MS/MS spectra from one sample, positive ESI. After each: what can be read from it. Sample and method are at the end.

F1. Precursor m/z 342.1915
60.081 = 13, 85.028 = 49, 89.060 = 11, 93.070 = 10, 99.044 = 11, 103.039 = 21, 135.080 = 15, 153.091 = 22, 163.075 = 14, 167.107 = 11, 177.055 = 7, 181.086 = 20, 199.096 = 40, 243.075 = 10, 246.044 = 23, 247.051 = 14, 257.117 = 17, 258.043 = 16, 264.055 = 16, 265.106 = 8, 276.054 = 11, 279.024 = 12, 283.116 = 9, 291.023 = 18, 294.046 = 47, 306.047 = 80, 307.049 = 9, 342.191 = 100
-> CAR 10:3;O2, C17H27NO6, [M+H]+; acylcarnitine by its class-specific fragments. RT = 2.2 min

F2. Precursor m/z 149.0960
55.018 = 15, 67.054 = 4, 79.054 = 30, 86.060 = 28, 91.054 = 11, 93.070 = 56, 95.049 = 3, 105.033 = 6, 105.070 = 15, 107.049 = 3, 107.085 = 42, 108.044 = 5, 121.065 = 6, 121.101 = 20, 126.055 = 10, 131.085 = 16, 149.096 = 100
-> The ion is C10H13O+. RT = 2.2 min

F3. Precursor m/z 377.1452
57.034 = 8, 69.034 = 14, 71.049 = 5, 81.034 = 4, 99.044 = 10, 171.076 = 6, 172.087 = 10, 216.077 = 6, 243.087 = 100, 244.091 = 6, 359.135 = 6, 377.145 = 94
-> [M+H]+, C17H20N4O6, Cc1cc2nc3c(=O)[nH]c(=O)nc-3n(CC(O)C(O)C(O)CO)c2cc1C, Riboflavin [level 2]. RT = 2.5 min

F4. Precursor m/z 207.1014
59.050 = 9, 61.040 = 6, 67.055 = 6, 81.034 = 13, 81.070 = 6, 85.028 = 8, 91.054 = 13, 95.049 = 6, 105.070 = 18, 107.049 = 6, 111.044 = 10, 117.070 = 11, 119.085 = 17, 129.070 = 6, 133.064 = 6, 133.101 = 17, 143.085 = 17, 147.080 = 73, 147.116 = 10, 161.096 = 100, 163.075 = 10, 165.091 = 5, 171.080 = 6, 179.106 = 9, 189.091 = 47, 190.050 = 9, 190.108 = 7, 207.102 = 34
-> The ion is C12H15O3+. RT = 2.2 min

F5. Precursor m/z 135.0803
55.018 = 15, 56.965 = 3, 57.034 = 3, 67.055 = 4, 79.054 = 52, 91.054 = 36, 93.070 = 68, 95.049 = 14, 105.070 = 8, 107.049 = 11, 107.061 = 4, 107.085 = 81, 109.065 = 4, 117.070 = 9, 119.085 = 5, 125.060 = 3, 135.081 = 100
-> The ion is C9H11O+. RT = 2.4 min

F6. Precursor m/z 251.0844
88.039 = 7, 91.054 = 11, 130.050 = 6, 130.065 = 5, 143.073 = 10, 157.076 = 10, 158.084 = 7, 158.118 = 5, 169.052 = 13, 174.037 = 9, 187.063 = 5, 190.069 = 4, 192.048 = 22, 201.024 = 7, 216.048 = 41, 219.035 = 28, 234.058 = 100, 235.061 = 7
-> Likely formula C12H14N2O2S ([M+H]+, ion C12H15N2O2S+). RT = 2.2 min.
Candidates for C12H14N2O2S [M+H]+, with the chance of each: 0.18 CSc1[nH]c2ccccc2c1CC(N)C(=O)O (in silico); 0.82 something else

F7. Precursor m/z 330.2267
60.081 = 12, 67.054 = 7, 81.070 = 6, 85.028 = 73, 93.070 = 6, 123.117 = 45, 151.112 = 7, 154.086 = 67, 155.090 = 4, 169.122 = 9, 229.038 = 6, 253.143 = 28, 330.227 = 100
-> acylcarnitine; CAR 10:1;O; C17H31NO5; [M+H]+. RT = 2.3 min

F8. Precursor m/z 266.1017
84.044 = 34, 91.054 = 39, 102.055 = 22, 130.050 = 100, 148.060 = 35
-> Neutral formula C13H15NO5 ([M+H]+); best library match N-Phenylacetylglutamic acid, SMILES O=C(O)C(CCC(=O)O)NC(=O)Cc1ccccc1. RT = 2.3 min

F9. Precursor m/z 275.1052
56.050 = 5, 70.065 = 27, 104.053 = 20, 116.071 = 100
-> Likely formula C11H18N2O4S ([M+H]+, ion C11H19N2O4S+). RT = 2.2 min.
Candidates for C11H18N2O4S [M+H]+, with the chance of each: 0.23 CSCCC(NC=O)C(=O)N1CCCC1C(=O)O (in silico); 0.77 something else

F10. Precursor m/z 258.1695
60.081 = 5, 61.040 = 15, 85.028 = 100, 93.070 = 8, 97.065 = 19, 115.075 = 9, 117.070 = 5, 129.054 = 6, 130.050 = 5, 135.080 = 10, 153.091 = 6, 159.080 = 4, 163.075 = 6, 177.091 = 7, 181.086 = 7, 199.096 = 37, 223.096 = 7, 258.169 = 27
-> [M+H]+ of CAR 6:1, C13H23NO4 (rule-based lipid annotation). RT = 2.4 min

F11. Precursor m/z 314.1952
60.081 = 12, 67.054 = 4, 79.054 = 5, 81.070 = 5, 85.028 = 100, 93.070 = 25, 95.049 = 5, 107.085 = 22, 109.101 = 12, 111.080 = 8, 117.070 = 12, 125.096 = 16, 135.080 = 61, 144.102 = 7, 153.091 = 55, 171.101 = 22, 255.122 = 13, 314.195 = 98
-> acylcarnitine; CAR 9:2;O; C16H27NO5; [M+H]+. RT = 2.2 min

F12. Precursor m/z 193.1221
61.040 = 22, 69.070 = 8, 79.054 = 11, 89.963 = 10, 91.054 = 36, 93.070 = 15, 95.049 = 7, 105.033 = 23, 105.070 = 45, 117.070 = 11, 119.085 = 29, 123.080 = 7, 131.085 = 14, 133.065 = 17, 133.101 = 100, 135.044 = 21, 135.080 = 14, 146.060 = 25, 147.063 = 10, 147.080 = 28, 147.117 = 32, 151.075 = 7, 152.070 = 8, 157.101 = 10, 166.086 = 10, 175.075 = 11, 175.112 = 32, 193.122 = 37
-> The ion is C12H17O2+. RT = 2.4 min

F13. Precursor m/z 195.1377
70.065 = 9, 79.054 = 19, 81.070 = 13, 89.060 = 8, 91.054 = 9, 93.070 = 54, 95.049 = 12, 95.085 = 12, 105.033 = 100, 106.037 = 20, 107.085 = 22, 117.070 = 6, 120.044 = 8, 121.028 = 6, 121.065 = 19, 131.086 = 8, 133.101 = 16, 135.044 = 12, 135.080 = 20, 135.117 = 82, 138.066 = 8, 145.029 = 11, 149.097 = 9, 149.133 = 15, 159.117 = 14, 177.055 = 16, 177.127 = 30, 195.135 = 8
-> The ion is C12H19O2+. RT = 2.2 min

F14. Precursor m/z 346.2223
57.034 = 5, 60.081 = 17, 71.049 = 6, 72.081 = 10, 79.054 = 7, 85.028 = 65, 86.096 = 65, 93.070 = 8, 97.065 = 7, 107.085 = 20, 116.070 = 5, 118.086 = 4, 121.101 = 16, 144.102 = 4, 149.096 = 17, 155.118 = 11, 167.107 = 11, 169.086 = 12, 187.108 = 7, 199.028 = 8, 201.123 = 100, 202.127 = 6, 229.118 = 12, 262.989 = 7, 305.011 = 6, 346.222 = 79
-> CAR 10:1;O2, C17H31NO6, [M+H]+; acylcarnitine by its class-specific fragments. RT = 2.1 min

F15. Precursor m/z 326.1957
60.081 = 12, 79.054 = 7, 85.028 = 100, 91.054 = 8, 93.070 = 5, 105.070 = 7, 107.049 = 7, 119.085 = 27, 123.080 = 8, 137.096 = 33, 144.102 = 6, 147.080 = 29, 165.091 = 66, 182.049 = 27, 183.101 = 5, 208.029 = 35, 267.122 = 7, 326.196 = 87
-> [M+H]+ of CAR 10:3;O, C17H27NO5 (rule-based lipid annotation). The places of the oxygens and of any double bond are not determined. RT = 2.5 min

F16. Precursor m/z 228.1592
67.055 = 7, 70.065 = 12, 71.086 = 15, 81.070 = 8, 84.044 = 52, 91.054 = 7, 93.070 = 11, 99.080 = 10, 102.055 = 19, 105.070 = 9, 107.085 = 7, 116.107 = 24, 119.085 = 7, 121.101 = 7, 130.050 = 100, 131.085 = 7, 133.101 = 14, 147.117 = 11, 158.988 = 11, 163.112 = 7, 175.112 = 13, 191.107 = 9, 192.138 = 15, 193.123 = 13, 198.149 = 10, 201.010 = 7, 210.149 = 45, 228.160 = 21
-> The ion is C12H22NO3+. RT = 2.2 min

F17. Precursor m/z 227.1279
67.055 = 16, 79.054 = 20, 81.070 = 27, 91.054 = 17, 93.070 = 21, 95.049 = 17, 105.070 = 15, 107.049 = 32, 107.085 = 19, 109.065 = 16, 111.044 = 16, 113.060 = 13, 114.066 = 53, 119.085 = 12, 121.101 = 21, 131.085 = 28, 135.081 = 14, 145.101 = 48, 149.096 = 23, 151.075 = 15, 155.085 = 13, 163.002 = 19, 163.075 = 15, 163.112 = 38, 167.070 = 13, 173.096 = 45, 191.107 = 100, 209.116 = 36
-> The ion is C12H19O4+. RT = 2.1 min

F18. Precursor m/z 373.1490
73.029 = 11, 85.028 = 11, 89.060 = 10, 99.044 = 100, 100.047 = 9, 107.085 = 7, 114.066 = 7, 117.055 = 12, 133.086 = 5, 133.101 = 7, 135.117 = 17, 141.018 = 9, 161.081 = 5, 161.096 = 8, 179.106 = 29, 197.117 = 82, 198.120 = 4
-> Likely formula C17H24O9 ([M+H]+, ion C17H25O9+). RT = 2.4 min.
Candidates for C17H24O9 [M+H]+, with the chance of each: 0.18 CC1(C)CC(OC2OC(C(=O)O)C(O)C(O)C2O)CC2(C)OC(=O)C=C12 (in silico); 0.82 something else

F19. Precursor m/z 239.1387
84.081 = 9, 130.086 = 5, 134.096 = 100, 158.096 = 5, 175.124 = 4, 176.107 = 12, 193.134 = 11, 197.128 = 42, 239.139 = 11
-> Likely formula C12H18N2O3 ([M+H]+, ion C12H19N2O3+). RT = 2.2 min.
Candidates for C12H18N2O3 [M+H]+, with the chance of each: 0.13 CC(=O)NC(CCCCn1cccc1)C(=O)O (in silico); 0.06 CC(=O)c1cccn1CCCCC(N)C(=O)O (in silico); 0.81 something else

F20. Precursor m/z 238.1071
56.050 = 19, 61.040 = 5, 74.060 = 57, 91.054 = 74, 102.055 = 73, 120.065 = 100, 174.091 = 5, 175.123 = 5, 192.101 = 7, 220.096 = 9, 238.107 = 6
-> C12H15NO4, [M+H]+, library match (level 2). SMILES CC(O)C(NC(=O)Cc1ccccc1)C(=O)O. RT = 2.3 min

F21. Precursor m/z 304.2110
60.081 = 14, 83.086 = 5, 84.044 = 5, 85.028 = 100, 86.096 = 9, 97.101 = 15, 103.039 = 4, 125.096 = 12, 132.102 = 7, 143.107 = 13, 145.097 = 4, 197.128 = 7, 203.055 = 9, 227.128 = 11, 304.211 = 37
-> [M+H]+ of CAR 8:0;O, C15H29NO5 (rule-based lipid annotation). RT = 2.1 min

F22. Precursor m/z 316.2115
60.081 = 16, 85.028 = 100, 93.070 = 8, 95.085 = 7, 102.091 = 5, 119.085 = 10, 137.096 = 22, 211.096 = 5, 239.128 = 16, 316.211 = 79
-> CAR 9:1;O, C16H29NO5, [M+H]+; acylcarnitine by its class-specific fragments. RT = 2.1 min

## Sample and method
Sample origin: Homo sapiens
Instrument: Q Exactive
Preparation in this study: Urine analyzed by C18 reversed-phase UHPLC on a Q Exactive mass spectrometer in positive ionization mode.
Material: urine
Method: C18 RP-UHPLC positive mode, Q Exactive
Clinical group: healthy
Data set: SEED Grants - - Urine
MassIVE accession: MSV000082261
